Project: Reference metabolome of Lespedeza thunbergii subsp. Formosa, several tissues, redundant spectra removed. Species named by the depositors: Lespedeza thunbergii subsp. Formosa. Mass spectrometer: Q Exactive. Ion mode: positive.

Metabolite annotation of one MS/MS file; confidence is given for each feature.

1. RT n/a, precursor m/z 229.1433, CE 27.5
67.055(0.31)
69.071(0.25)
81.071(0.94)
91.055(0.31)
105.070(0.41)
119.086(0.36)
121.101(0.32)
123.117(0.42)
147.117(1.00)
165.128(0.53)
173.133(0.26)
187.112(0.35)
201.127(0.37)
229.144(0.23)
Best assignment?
C12H20O4, [M+H]+: FA 12:2;O2 or an isomer (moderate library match).
Annotated peaks: m/z 67.055 C5H7+ | m/z 69.071 C5H9+ | m/z 81.071 C6H9+ | m/z 91.055 C7H7+ | m/z 105.070 C8H9+ | m/z 119.086 C9H11+ | m/z 121.101 C9H13+ | m/z 123.117 C9H15+ | m/z 147.117 C11H15+ loss of CH6O4 | m/z 165.128 C11H17O+ loss of CH2O2 + H2O | m/z 229.144 C12H21O4+ precursor

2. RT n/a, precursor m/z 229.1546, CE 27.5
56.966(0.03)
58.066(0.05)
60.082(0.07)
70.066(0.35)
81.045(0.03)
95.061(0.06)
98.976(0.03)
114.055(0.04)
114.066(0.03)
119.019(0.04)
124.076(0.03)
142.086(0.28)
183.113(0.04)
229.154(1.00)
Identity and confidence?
Composition C11H21N2O3+; not identified further. Confidence 1.00.
Structure candidates for C11H20N2O3 [M]+, most likely first: 30% Tmap, CC(C(=O)N1CCCC1C(=O)[O-])[N+](C)(C)C | 70% other
Annotated peaks: m/z 58.066 C3H8N+ | m/z 60.082 C3H10N+ | m/z 70.066 C4H8N+ | m/z 81.045 C4H5N2+ | m/z 95.061 C5H7N2+ | m/z 114.055 C5H8NO2+ | m/z 124.076 C7H10NO+ | m/z 142.086 C7H12NO2+ loss of C4H9NO | m/z 183.113 C9H15N2O2+ loss of C2H6O | m/z 229.154 C11H21N2O3+ precursor

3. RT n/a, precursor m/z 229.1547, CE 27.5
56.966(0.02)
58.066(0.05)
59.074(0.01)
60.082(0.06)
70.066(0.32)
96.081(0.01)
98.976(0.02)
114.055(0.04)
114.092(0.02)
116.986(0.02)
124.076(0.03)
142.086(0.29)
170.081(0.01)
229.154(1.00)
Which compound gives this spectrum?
Composition C11H21N2O3+; not identified further. Confidence 1.00.
Structure candidates for C11H20N2O3 [M]+, most likely first: 30% Tmap, CC(C(=O)N1CCCC1C(=O)[O-])[N+](C)(C)C | 70% other
Annotated peaks: m/z 58.066 C3H8N+ | m/z 60.082 C3H10N+ | m/z 70.066 C4H8N+ | m/z 114.055 C5H8NO2+ | m/z 114.092 C6H12NO+ | m/z 124.076 C7H10NO+ | m/z 142.086 C7H12NO2+ loss of C4H9NO | m/z 170.081 C8H12NO3+ loss of C3H9N | m/z 229.154 C11H21N2O3+ precursor

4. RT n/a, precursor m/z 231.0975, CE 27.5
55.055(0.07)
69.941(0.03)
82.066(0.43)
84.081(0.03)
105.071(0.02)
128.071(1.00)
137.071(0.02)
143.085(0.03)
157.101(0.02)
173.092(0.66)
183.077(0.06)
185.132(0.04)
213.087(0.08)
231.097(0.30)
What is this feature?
Composition C9H15N2O5+; not identified further. Confidence 0.99.
Annotated peaks: m/z 55.055 C4H7+ | m/z 82.066 C5H8N+ | m/z 128.071 C6H10NO2+ | m/z 173.092 C7H13N2O3+ loss of C2H2O2 | m/z 183.077 C8H11N2O3+ loss of CH4O2 | m/z 213.087 C9H13N2O4+ loss of H2O | m/z 231.097 C9H15N2O5+ precursor

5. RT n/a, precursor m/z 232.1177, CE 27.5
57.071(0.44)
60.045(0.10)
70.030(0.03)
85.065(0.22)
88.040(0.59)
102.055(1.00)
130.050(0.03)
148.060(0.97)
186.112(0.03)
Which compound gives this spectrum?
Likely formula C10H17NO5 ([M+H]+, ion C10H18NO5+). Likely class: Carboxylic acids and derivatives. Confidence 0.98.
Annotated peaks: m/z 57.071 C4H9+ | m/z 60.045 C2H6NO+ | m/z 85.065 C5H9O+ | m/z 88.040 C3H6NO2+ | m/z 102.055 C4H8NO2+ | m/z 148.060 C5H10NO4+ loss of C5H8O

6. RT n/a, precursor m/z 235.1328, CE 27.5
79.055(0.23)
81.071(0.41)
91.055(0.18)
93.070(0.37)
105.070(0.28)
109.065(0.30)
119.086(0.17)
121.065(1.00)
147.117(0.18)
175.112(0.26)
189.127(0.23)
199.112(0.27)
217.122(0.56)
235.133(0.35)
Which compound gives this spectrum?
Composition C14H19O3+; not identified further. Confidence 1.00.
Annotated peaks: m/z 79.055 C6H7+ | m/z 81.071 C6H9+ | m/z 91.055 C7H7+ | m/z 93.070 C7H9+ | m/z 105.070 C8H9+ | m/z 109.065 C7H9O+ | m/z 119.086 C9H11+ | m/z 121.065 C8H9O+ | m/z 147.117 C11H15+ loss of C3H4O3 | m/z 175.112 C12H15O+ loss of C2H4O2 | m/z 189.127 C13H17O+ loss of CH2O2 | m/z 199.112 C14H15O+ loss of 2 H2O | m/z 217.122 C14H17O2+ loss of H2O | m/z 235.133 C14H19O3+ precursor

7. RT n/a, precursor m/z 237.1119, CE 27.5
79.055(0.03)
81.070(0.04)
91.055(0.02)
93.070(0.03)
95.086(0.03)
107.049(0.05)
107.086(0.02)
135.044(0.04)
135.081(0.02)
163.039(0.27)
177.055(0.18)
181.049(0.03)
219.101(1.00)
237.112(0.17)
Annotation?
Likely formula C13H16O4 ([M+H]+, ion C13H17O4+). Confidence 0.90.
Annotated peaks: m/z 107.049 C7H7O+ | m/z 135.044 C8H7O2+ | m/z 163.039 C9H7O3+ loss of C4H10O | m/z 177.055 C10H9O3+ loss of C3H8O | m/z 219.101 C13H15O3+ loss of H2O | m/z 237.112 C13H17O4+ precursor

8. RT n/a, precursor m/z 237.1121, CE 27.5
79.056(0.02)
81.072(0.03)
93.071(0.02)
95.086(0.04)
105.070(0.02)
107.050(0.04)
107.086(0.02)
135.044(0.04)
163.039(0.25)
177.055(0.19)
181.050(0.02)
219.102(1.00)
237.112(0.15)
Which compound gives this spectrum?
Likely formula C13H16O4 ([M+H]+, ion C13H17O4+). Confidence 0.90.
Annotated peaks: m/z 135.044 C8H7O2+ | m/z 163.039 C9H7O3+ loss of C4H10O | m/z 177.055 C10H9O3+ loss of C3H8O | m/z 219.102 C13H15O3+ loss of H2O | m/z 237.112 C13H17O4+ precursor

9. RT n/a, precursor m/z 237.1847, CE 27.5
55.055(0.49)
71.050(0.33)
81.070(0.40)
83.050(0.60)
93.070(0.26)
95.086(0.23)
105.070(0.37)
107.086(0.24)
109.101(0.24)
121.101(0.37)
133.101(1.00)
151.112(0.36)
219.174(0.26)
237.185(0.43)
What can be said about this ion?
Composition C15H25O2+; not identified further. Confidence 1.00.
Annotated peaks: m/z 55.055 C4H7+ | m/z 71.050 C4H7O+ | m/z 81.070 C6H9+ | m/z 83.050 C5H7O+ | m/z 93.070 C7H9+ | m/z 95.086 C7H11+ | m/z 105.070 C8H9+ | m/z 107.086 C8H11+ | m/z 109.101 C8H13+ | m/z 121.101 C9H13+ | m/z 133.101 C10H13+ | m/z 151.112 C10H15O+ loss of C5H10O | m/z 219.174 C15H23O+ loss of H2O | m/z 237.185 C15H25O2+ precursor

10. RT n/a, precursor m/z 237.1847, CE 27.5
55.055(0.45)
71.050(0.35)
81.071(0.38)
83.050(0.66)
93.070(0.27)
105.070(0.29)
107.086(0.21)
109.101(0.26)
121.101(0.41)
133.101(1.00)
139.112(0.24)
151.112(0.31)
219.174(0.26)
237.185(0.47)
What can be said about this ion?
Composition C15H25O2+; not identified further. Confidence 1.00.
Annotated peaks: m/z 55.055 C4H7+ | m/z 71.050 C4H7O+ | m/z 81.071 C6H9+ | m/z 83.050 C5H7O+ | m/z 93.070 C7H9+ | m/z 105.070 C8H9+ | m/z 107.086 C8H11+ | m/z 109.101 C8H13+ | m/z 121.101 C9H13+ | m/z 133.101 C10H13+ | m/z 139.112 C9H15O+ loss of C6H10O | m/z 151.112 C10H15O+ loss of C5H10O | m/z 219.174 C15H23O+ loss of H2O | m/z 237.185 C15H25O2+ precursor

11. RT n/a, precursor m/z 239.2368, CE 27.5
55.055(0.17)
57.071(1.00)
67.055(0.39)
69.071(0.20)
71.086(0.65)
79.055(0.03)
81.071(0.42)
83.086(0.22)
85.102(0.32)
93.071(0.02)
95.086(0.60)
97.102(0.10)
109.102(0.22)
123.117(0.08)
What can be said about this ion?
Composition C16H31O+; not identified further. Likely class: Fatty Acyls. Confidence 1.00.
Annotated peaks: m/z 55.055 C4H7+ | m/z 57.071 C4H9+ | m/z 67.055 C5H7+ | m/z 69.071 C5H9+ | m/z 71.086 C5H11+ | m/z 81.071 C6H9+ | m/z 83.086 C6H11+ | m/z 85.102 C6H13+ | m/z 95.086 C7H11+ | m/z 97.102 C7H13+ | m/z 109.102 C8H13+ | m/z 123.117 C9H15+

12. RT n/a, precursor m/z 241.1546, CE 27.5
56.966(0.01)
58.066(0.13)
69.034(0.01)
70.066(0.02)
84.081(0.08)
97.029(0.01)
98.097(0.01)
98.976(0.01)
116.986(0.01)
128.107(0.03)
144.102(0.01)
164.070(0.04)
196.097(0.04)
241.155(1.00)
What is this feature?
Composition C12H21N2O3+; not identified further. Likely class: Carboxylic acids and derivatives. Confidence 1.00.
Structure candidates, most likely first: 30% N,N-dimethyl-prolyl-proline, C[N+]1(C)CCCC1C(=O)N1CCCC1C(=O)O as [M]+ | 3% CN(C)CCC=CC(=O)N1CCCC1C(=O)O as [M+H]+ (in silico) | 67% other
Annotated peaks: m/z 58.066 C3H8N+ | m/z 69.034 C4H5O+ | m/z 70.066 C4H8N+ | m/z 84.081 C5H10N+ | m/z 97.029 C5H5O2+ | m/z 98.097 C6H12N+ | m/z 128.107 C7H14NO+ | m/z 144.102 C7H14NO2+ loss of C5H7NO | m/z 164.070 C9H10NO2+ loss of C3H11NO | m/z 196.097 C10H14NO3+ loss of C2H7N | m/z 241.155 C12H21N2O3+ precursor

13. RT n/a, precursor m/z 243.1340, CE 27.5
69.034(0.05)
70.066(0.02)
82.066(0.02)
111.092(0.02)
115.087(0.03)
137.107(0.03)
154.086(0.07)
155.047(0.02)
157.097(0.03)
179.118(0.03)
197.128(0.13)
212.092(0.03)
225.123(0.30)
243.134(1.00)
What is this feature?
Likely formula C11H18N2O4 ([M+H]+, ion C11H19N2O4+). Confidence 0.70.
Annotated peaks: m/z 69.034 C4H5O+ | m/z 70.066 C4H8N+ | m/z 82.066 C5H8N+ | m/z 111.092 C6H11N2+ | m/z 115.087 C5H11N2O+ | m/z 137.107 C8H13N2+ | m/z 154.086 C8H12NO2+ loss of C3H7NO2 | m/z 157.097 C7H13N2O2+ loss of C4H6O2 | m/z 179.118 C10H15N2O+ loss of CH2O2 + H2O | m/z 197.128 C10H17N2O2+ loss of CH2O2 | m/z 212.092 C10H14NO4+ loss of CH5N | m/z 225.123 C11H17N2O3+ loss of H2O | m/z 243.134 C11H19N2O4+ precursor

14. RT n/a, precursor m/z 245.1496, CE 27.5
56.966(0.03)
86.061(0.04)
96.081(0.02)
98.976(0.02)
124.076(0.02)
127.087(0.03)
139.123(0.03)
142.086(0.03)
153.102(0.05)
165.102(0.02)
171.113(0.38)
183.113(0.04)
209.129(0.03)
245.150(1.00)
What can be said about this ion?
Likely formula C11H20N2O4 ([M+H]+, ion C11H21N2O4+). Confidence 0.79.
Annotated peaks: m/z 86.061 C4H8NO+ | m/z 96.081 C6H10N+ | m/z 124.076 C7H10NO+ | m/z 127.087 C6H11N2O+ | m/z 139.123 C8H15N2+ | m/z 142.086 C7H12NO2+ | m/z 153.102 C8H13N2O+ loss of C3H8O3 | m/z 165.102 C9H13N2O+ loss of C2H8O3 | m/z 171.113 C8H15N2O2+ loss of C3H6O2 | m/z 183.113 C9H15N2O2+ loss of C2H6O2 | m/z 209.129 C11H17N2O2+ loss of 2 H2O | m/z 245.150 C11H21N2O4+ precursor

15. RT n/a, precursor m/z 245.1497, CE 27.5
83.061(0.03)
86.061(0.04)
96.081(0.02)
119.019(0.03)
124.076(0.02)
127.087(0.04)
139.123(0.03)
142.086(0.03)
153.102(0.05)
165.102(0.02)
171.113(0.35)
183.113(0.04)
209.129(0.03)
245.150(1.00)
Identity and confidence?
Likely formula C11H20N2O4 ([M+H]+, ion C11H21N2O4+). Confidence 0.78.
Annotated peaks: m/z 83.061 C4H7N2+ | m/z 86.061 C4H8NO+ | m/z 96.081 C6H10N+ | m/z 124.076 C7H10NO+ | m/z 127.087 C6H11N2O+ | m/z 139.123 C8H15N2+ | m/z 142.086 C7H12NO2+ | m/z 153.102 C8H13N2O+ loss of C3H8O3 | m/z 165.102 C9H13N2O+ loss of C2H8O3 | m/z 171.113 C8H15N2O2+ loss of C3H6O2 | m/z 183.113 C9H15N2O2+ loss of C2H6O2 | m/z 209.129 C11H17N2O2+ loss of 2 H2O | m/z 245.150 C11H21N2O4+ precursor

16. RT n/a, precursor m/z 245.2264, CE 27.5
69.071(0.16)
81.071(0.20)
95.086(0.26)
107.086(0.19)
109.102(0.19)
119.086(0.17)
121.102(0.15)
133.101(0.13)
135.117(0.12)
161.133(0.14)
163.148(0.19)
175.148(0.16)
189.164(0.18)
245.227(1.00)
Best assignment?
Composition C18H29+; not identified further. Confidence 1.00.
Structure candidates for C18H30O [M+H-H2O]+, most likely first: 44% octadeca-7,9,12,15-tetraen-6-ol, CCC=CCC=CCC=CC=CC(O)CCCCC | 6% octadeca-3,6,10,12-tetraen-9-ol, CCC=CCC=CCC(O)C=CC=CCCCCC | 4% octadeca-4,6,9,12-tetraen-3-ol, CCCCCC=CCC=CCC=CC=CC(O)CC | 46% other
Annotated peaks: m/z 69.071 C5H9+ | m/z 81.071 C6H9+ | m/z 95.086 C7H11+ | m/z 107.086 C8H11+ | m/z 109.102 C8H13+ | m/z 119.086 C9H11+ | m/z 121.102 C9H13+ | m/z 133.101 C10H13+ | m/z 135.117 C10H15+ | m/z 161.133 C12H17+ loss of C6H12 | m/z 163.148 C12H19+ loss of C6H10 | m/z 175.148 C13H19+ loss of C5H10 | m/z 189.164 C14H21+ loss of C4H8 | m/z 245.227 C18H29+ precursor

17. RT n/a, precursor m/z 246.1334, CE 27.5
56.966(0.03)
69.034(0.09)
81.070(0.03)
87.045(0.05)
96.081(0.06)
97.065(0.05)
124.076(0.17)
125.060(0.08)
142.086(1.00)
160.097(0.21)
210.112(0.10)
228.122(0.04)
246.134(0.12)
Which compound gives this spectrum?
Composition C11H20NO5+; not identified further. Confidence 0.98.
Annotated peaks: m/z 69.034 C4H5O+ | m/z 87.045 C4H7O2+ | m/z 96.081 C6H10N+ | m/z 97.065 C6H9O+ | m/z 124.076 C7H10NO+ | m/z 125.060 C7H9O2+ | m/z 142.086 C7H12NO2+ | m/z 160.097 C7H14NO3+ loss of C4H6O2 | m/z 210.112 C11H16NO3+ loss of 2 H2O | m/z 228.122 C11H18NO4+ loss of H2O | m/z 246.134 C11H20NO5+ precursor

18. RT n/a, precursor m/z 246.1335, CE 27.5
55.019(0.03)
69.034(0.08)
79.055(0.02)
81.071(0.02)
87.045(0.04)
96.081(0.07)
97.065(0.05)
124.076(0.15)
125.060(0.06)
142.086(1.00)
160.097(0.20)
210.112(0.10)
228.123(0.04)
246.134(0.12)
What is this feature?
Composition C11H20NO5+; not identified further. Confidence 0.98.
Annotated peaks: m/z 69.034 C4H5O+ | m/z 87.045 C4H7O2+ | m/z 96.081 C6H10N+ | m/z 97.065 C6H9O+ | m/z 124.076 C7H10NO+ | m/z 125.060 C7H9O2+ | m/z 142.086 C7H12NO2+ | m/z 160.097 C7H14NO3+ loss of C4H6O2 | m/z 210.112 C11H16NO3+ loss of 2 H2O | m/z 228.123 C11H18NO4+ loss of H2O | m/z 246.134 C11H20NO5+ precursor

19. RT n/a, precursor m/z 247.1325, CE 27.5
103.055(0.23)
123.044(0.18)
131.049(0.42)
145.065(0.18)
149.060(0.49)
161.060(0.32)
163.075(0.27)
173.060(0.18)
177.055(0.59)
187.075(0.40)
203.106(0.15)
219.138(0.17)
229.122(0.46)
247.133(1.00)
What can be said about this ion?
Composition C15H19O3+; not identified further. Confidence 0.98.
Annotated peaks: m/z 103.055 C8H7+ | m/z 123.044 C7H7O2+ | m/z 131.049 C9H7O+ | m/z 145.065 C10H9O+ | m/z 149.060 C9H9O2+ loss of C6H10O | m/z 161.060 C10H9O2+ loss of C5H10O | m/z 163.075 C10H11O2+ loss of C5H8O | m/z 173.060 C11H9O2+ loss of C4H10O | m/z 177.055 C10H9O3+ loss of C5H10 | m/z 187.075 C12H11O2+ loss of C3H8O | m/z 203.106 C13H15O2+ loss of C2H4O | m/z 219.138 C14H19O2+ loss of CO | m/z 229.122 C15H17O2+ loss of H2O | m/z 247.133 C15H19O3+ precursor

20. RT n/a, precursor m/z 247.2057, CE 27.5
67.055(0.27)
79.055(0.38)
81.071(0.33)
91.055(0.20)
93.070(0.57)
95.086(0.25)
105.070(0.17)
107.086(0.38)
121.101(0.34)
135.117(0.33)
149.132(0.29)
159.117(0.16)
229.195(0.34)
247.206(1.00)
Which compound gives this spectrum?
Composition C17H27O+; not identified further. Confidence 1.00.
Annotated peaks: m/z 67.055 C5H7+ | m/z 79.055 C6H7+ | m/z 81.071 C6H9+ | m/z 91.055 C7H7+ | m/z 93.070 C7H9+ | m/z 95.086 C7H11+ | m/z 105.070 C8H9+ | m/z 107.086 C8H11+ | m/z 121.101 C9H13+ | m/z 135.117 C10H15+ | m/z 149.132 C11H17+ loss of C6H10O | m/z 159.117 C12H15+ loss of C5H12O | m/z 229.195 C17H25+ loss of H2O | m/z 247.206 C17H27O+ precursor

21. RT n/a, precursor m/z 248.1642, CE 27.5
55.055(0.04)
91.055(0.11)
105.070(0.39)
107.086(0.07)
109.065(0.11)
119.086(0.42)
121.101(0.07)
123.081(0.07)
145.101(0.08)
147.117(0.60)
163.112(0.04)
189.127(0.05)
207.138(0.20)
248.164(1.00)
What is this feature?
Tentative composition C15H22NO2+. Confidence 0.89.
Annotated peaks: m/z 55.055 C4H7+ | m/z 91.055 C7H7+ | m/z 105.070 C8H9+ | m/z 107.086 C8H11+ | m/z 109.065 C7H9O+ | m/z 119.086 C9H11+ | m/z 121.101 C9H13+ | m/z 123.081 C8H11O+ | m/z 145.101 C11H13+ | m/z 147.117 C11H15+ | m/z 163.112 C11H15O+ loss of C4H7NO | m/z 189.127 C13H17O+ loss of C2H5NO | m/z 207.138 C13H19O2+ loss of C2H3N | m/z 248.164 C15H22NO2+ precursor

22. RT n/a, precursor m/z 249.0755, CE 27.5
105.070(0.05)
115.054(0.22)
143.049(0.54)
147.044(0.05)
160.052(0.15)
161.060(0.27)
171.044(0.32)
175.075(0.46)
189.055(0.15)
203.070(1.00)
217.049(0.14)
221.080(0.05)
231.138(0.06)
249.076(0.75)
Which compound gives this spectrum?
Composition C13H13O5+; not identified further. Confidence 1.00.
Annotated peaks: m/z 105.070 C8H9+ | m/z 115.054 C9H7+ | m/z 143.049 C10H7O+ | m/z 147.044 C9H7O2+ | m/z 160.052 C10H8O2+• | m/z 161.060 C10H9O2+ loss of C3H4O3 | m/z 171.044 C11H7O2+ loss of C2H6O3 | m/z 175.075 C11H11O2+ loss of C2H2O3 | m/z 189.055 C11H9O3+ loss of C2H4O2 | m/z 203.070 C12H11O3+ loss of CH2O2 | m/z 217.049 C12H9O4+ loss of CH4O | m/z 221.080 C12H13O4+ loss of CO | m/z 249.076 C13H13O5+ precursor

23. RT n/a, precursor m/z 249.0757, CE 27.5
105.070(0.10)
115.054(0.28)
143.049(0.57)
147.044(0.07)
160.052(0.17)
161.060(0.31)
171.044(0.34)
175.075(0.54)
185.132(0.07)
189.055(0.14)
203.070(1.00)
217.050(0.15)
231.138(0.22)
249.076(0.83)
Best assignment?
Composition C13H13O5+; not identified further. Confidence 1.00.
Annotated peaks: m/z 105.070 C8H9+ | m/z 115.054 C9H7+ | m/z 143.049 C10H7O+ | m/z 147.044 C9H7O2+ | m/z 160.052 C10H8O2+• | m/z 161.060 C10H9O2+ loss of C3H4O3 | m/z 171.044 C11H7O2+ loss of C2H6O3 | m/z 175.075 C11H11O2+ loss of C2H2O3 | m/z 189.055 C11H9O3+ loss of C2H4O2 | m/z 203.070 C12H11O3+ loss of CH2O2 | m/z 217.050 C12H9O4+ loss of CH4O | m/z 249.076 C13H13O5+ precursor

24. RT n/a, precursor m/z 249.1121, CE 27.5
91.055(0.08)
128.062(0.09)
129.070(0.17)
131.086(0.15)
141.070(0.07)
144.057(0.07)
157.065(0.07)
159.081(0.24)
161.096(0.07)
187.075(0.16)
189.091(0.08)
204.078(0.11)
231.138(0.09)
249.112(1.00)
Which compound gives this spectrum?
Composition C14H17O4+; not identified further. Confidence 1.00.
Annotated peaks: m/z 91.055 C7H7+ | m/z 128.062 C10H8+• | m/z 129.070 C10H9+ | m/z 131.086 C10H11+ | m/z 141.070 C11H9+ | m/z 144.057 C10H8O+• | m/z 157.065 C11H9O+ loss of C3H8O3 | m/z 159.081 C11H11O+ loss of C3H6O3 | m/z 161.096 C11H13O+ loss of C3H4O3 | m/z 187.075 C12H11O2+ loss of C2H6O2 | m/z 189.091 C12H13O2+ loss of C2H4O2 | m/z 204.078 C12H12O3+• | m/z 249.112 C14H17O4+ precursor

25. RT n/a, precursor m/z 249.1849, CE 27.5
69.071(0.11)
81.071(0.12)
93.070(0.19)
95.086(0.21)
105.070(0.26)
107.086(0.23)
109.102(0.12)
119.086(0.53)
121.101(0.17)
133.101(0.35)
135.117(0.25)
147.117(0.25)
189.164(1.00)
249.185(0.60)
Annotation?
Composition C16H25O2+; not identified further. Confidence 1.00.
Annotated peaks: m/z 69.071 C5H9+ | m/z 81.071 C6H9+ | m/z 93.070 C7H9+ | m/z 95.086 C7H11+ | m/z 105.070 C8H9+ | m/z 107.086 C8H11+ | m/z 109.102 C8H13+ | m/z 119.086 C9H11+ | m/z 121.101 C9H13+ | m/z 133.101 C10H13+ | m/z 135.117 C10H15+ | m/z 147.117 C11H15+ | m/z 189.164 C14H21+ loss of C2H4O2 | m/z 249.185 C16H25O2+ precursor

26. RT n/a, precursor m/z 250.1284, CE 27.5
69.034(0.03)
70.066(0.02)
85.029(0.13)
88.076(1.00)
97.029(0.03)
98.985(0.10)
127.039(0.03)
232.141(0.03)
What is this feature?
Likely formula C10H19NO6 ([M+H]+, ion C10H20NO6+). Confidence 0.94.
Structure candidates for C10H19NO6 [M+H]+, most likely first: 9% 2-(hydroxymethyl)-6-morpholin-4-yloxane-3,4,5-triol, OCC1OC(N2CCOCC2)C(O)C(O)C1O | 3% N-[3,4,5-trihydroxy-6-(hydroxymethyl)oxan-2-yl]butanamide, CCCC(=O)NC1OC(CO)C(O)C(O)C1O | 88% other
Annotated peaks: m/z 85.029 C4H5O2+ | m/z 88.076 C4H10NO+

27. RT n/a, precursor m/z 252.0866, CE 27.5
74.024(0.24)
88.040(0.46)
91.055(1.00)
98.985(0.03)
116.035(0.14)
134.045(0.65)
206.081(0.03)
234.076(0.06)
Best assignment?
[M+H]+, C12H13NO5, O=C(O)CC(NC(=O)Cc1ccccc1)C(=O)O, Phenylacetylaspartic acid [level 2].
Annotated peaks: m/z 74.024 C2H4NO2+ | m/z 88.040 C3H6NO2+ | m/z 91.055 C7H7+ benzyl/tropylium | m/z 116.035 C4H6NO3+ | m/z 134.045 C4H8NO4+ (piece *NC(CC(=O)O)C(=O)O) | m/z 206.081 C11H12NO3+ loss of CH2O2 | m/z 234.076 C12H12NO4+ loss of H2O

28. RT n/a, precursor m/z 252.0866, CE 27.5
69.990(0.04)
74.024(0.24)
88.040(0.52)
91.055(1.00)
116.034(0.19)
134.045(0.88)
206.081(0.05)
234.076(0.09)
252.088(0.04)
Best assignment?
[M+H]+ of Phenylacetylaspartic acid (C12H13NO5); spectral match. O=C(O)CC(NC(=O)Cc1ccccc1)C(=O)O.
Annotated peaks: m/z 74.024 C2H4NO2+ | m/z 88.040 C3H6NO2+ | m/z 91.055 C7H7+ benzyl/tropylium | m/z 116.034 C4H6NO3+ | m/z 134.045 C4H8NO4+ (piece *NC(CC(=O)O)C(=O)O) | m/z 206.081 C11H12NO3+ loss of CH2O2 | m/z 234.076 C12H12NO4+ loss of H2O | m/z 252.088 C12H14NO5+ precursor

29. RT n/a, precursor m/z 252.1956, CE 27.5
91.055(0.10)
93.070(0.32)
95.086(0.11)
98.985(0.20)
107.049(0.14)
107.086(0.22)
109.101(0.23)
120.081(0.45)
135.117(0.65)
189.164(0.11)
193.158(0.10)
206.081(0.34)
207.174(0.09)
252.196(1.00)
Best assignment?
Composition C15H26NO2+; not identified further. Confidence 0.99.
Annotated peaks: m/z 91.055 C7H7+ | m/z 93.070 C7H9+ | m/z 95.086 C7H11+ | m/z 107.049 C7H7O+ | m/z 107.086 C8H11+ | m/z 109.101 C8H13+ | m/z 120.081 C8H10N+ | m/z 135.117 C10H15+ | m/z 189.164 C14H21+ loss of CH5NO2 | m/z 193.158 C13H21O+ loss of C2H5NO | m/z 207.174 C14H23O+ loss of CH3NO | m/z 252.196 C15H26NO2+ precursor

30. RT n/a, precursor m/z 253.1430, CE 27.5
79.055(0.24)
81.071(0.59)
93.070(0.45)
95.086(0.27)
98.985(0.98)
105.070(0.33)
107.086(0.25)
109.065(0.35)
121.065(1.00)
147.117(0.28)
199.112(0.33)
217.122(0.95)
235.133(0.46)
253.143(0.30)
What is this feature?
Composition C14H21O4+; not identified further. Confidence 1.00.
Annotated peaks: m/z 79.055 C6H7+ | m/z 81.071 C6H9+ | m/z 93.070 C7H9+ | m/z 95.086 C7H11+ | m/z 105.070 C8H9+ | m/z 107.086 C8H11+ | m/z 109.065 C7H9O+ | m/z 121.065 C8H9O+ | m/z 147.117 C11H15+ | m/z 199.112 C14H15O+ loss of 3 H2O | m/z 217.122 C14H17O2+ loss of 2 H2O | m/z 235.133 C14H19O3+ loss of H2O | m/z 253.143 C14H21O4+ precursor

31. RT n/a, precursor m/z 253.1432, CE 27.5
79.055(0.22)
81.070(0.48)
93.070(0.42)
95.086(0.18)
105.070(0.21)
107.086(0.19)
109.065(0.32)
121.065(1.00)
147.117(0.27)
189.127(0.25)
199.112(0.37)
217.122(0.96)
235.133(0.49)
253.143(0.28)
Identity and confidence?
Composition C14H21O4+; not identified further. Confidence 1.00.
Annotated peaks: m/z 79.055 C6H7+ | m/z 81.070 C6H9+ | m/z 93.070 C7H9+ | m/z 95.086 C7H11+ | m/z 105.070 C8H9+ | m/z 107.086 C8H11+ | m/z 109.065 C7H9O+ | m/z 121.065 C8H9O+ | m/z 147.117 C11H15+ | m/z 189.127 C13H17O+ loss of CH2O2 + H2O | m/z 199.112 C14H15O+ loss of 3 H2O | m/z 217.122 C14H17O2+ loss of 2 H2O | m/z 235.133 C14H19O3+ loss of H2O | m/z 253.143 C14H21O4+ precursor

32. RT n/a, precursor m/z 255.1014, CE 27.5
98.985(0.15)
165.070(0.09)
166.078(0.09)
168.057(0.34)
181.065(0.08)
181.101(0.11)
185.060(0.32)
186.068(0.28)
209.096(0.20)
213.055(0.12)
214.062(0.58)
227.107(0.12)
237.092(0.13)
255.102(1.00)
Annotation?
Composition C16H15O3+; not identified further. Confidence 1.00.
Annotated peaks: m/z 165.070 C13H9+ loss of C3H6O3 | m/z 166.078 C13H10+• | m/z 168.057 C12H8O+• | m/z 181.065 C13H9O+ loss of C3H6O2 | m/z 181.101 C14H13+ loss of C2H2O3 | m/z 185.060 C12H9O2+ loss of C4H6O | m/z 186.068 C12H10O2+• | m/z 209.096 C15H13O+ loss of CH2O2 | m/z 213.055 C13H9O3+ loss of C3H6 | m/z 214.062 C13H10O3+• | m/z 227.107 C15H15O2+ loss of CO | m/z 237.092 C16H13O2+ loss of H2O | m/z 255.102 C16H15O3+ precursor

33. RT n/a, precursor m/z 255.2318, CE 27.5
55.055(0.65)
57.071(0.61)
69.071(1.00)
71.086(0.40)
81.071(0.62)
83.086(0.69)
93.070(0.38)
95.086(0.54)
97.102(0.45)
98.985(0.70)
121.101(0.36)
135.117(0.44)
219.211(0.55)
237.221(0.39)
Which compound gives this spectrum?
Composition C16H31O2+; not identified further. Confidence 1.00.
Annotated peaks: m/z 55.055 C4H7+ | m/z 57.071 C4H9+ | m/z 69.071 C5H9+ | m/z 71.086 C5H11+ | m/z 81.071 C6H9+ | m/z 83.086 C6H11+ | m/z 93.070 C7H9+ | m/z 95.086 C7H11+ | m/z 97.102 C7H13+ | m/z 121.101 C9H13+ | m/z 135.117 C10H15+ | m/z 219.211 C16H27+ loss of 2 H2O | m/z 237.221 C16H29O+ loss of H2O
